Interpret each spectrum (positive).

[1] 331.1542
[331.1541, 12] C19H23O5+ precursor
[289.1436, 5] C17H21O4+
[264.1279, 5]
[262.1165, 8]
[261.1451, 8]
[261.1127, 94] C15H17O4+
[261.0854, 5]
[243.1009, 10]
[233.1178, 39] C14H17O3+
[219.1007, 7]
[219.0654, 69] C12H11O4+
[217.1243, 6]
[215.1072, 7] C14H15O2+
[169.0860, 7] C9H13O3+
[164.0850, 5]
[149.0601, 100] C9H9O2+
[125.0956, 5] C8H13O+
[124.1367, 4]
[123.0805, 7]
[109.1012, 7] C8H13+
[107.0848, 4]
[101.0597, 6] C5H9O2+
[97.0649, 4] C6H9O+
[87.9934, 4]
[71.0495, 9] C4H7O+
Interpretation: The ion is C19H23O5+. Estimated probability 0.99. Retention 310 s.

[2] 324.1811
[307.1545, 12] C17H23O5+
[261.1468, 6]
[247.1329, 38] C15H19O3+
[247.0962, 33] C14H15O4+
[220.1044, 6]
[219.1020, 93] C13H15O3+
[206.0900, 10]
[205.1217, 22]
[205.0864, 100] C12H13O3+
[205.0501, 11]
[191.1067, 6] C12H15O2+
[181.0858, 6] C10H13O3+
[177.1277, 12] C12H17O+
[177.0918, 9] C11H13O2+
[165.0918, 11] C10H13O2+
[163.1128, 5] C11H15O+
[153.0915, 25] C9H13O2+
[140.0470, 8]
[139.0760, 8] C8H11O2+
[137.0961, 5] C9H13O+
[135.0811, 9] C9H11O+
[131.0707, 7] C6H11O3+
[127.0756, 6] C7H11O2+
[125.0600, 28] C7H9O2+
[123.0808, 14]
[113.0604, 5] C6H9O2+
[109.1012, 6] C8H13+
[101.0604, 6] C5H9O2+
[97.0650, 27] C6H9O+
[95.0858, 13] C7H11+
[81.0703, 9] C6H9+
[55.0547, 5] C4H7+
[52.9134, 4]
Interpretation: The ion is C17H26NO5+. Estimated probability 0.98. Retention 303 s.

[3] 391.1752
[388.2822, 4]
[327.2591, 4]
[321.1323, 6]
[316.8347, 4]
[290.1111, 5]
[289.1071, 47] C16H17O5+
[279.7501, 3]
[267.7882, 4]
[262.1162, 8]
[261.1127, 100] C15H17O4+
[169.0862, 8] C9H13O3+
[167.0340, 4] C8H7O4+
[149.0237, 75] C8H5O3+
[146.1106, 4]
[139.0756, 5] C8H11O2+
[123.0807, 11]
[121.1004, 3]
[121.0915, 3]
[115.0755, 7] C6H11O2+
[113.0599, 12] C6H9O2+
[111.0806, 6] C7H11O+
[109.0644, 4] C7H9O+
[101.0599, 7] C5H9O2+
[99.0443, 10] C5H7O2+
[97.0649, 10] C6H9O+
[95.0856, 4]
[85.0290, 3]
[81.0701, 3]
[74.0968, 12]
[71.0858, 8] C5H11+
[57.0703, 5] C4H9+
[55.0547, 6] C4H7+
[53.0376, 2]
Interpretation: C21H27O7+; most likely C21H26O7 as [M+H]+. No structure assigned. Estimated probability 0.94. Retention 307 s.

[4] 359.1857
[359.1853, 57] C21H27O5+ precursor
[332.1954, 14]
[331.1906, 42] C20H27O4+
[318.1423, 16]
[317.1379, 48]
[316.1306, 23] C18H20O5+•
[302.1140, 14]
[301.1074, 23] C17H17O5+
[300.1313, 22]
[299.1654, 22] C19H23O3+
[299.1280, 59] C18H19O4+
[289.1433, 15] C17H21O4+
[286.1185, 20]
[285.1113, 27]
[284.1059, 39] C17H16O4+•
[281.1501, 13]
[281.1172, 31] C18H17O3+
[275.1277, 15] C16H19O4+
[271.1331, 18] C17H19O3+
[267.1014, 19]
[258.1221, 15]
[257.1176, 61] C16H17O3+
[256.1094, 21] C16H16O3+•
[253.1222, 28] C17H17O2+
[241.0864, 14] C15H13O3+
[240.1110, 18]
[239.1068, 59] C16H15O2+
[193.0865, 33] C11H13O3+
[179.0714, 31] C10H11O3+
[166.0962, 14]
[165.0912, 75] C10H13O2+
[163.0757, 100] C10H11O2+
[151.0758, 59] C9H11O2+
[137.0600, 13] C8H9O2+
[123.0806, 16]
[105.0338, 39] C7H5O+
Interpretation: C21H27O5+; most likely C21H26O5 as [M+H]+. No structure assigned. Estimated probability 0.94. Retention 310 s.

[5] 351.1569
[275.2309, 57]
[269.8108, 53]
[266.9012, 48]
[259.7914, 50]
[258.1328, 49]
[235.1290, 52]
[213.0887, 51] C12H14NaO2+
[177.0910, 79] C11H13O2+
[148.8491, 51]
[123.0809, 63]
[121.1016, 58] C9H13+
[113.0599, 70] C6H9O2+
[107.9669, 85]
[101.0600, 62] C5H9O2+
[99.0443, 72] C5H7O2+
[97.0650, 100] C6H9O+
[95.0857, 79] C7H11+
[85.0286, 59] C4H5O2+
[59.0498, 51] C3H7O+
[51.9095, 48]
Interpretation: The ion is C20H24NaO4+. This ion alone may not settle the call. Estimated probability 0.90. Retention 319 s.

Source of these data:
Source: Homo sapiens
Mass spectrometer: Q Exactive
Study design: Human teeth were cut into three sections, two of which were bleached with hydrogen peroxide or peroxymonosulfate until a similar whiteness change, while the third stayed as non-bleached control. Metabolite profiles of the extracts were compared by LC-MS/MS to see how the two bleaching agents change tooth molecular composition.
Treatment: peroxymonosulfate bleaching
Material: tooth crown (enamel and dentin)
Method: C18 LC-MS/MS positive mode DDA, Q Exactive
Data set: phase 3 300 human teeth samples
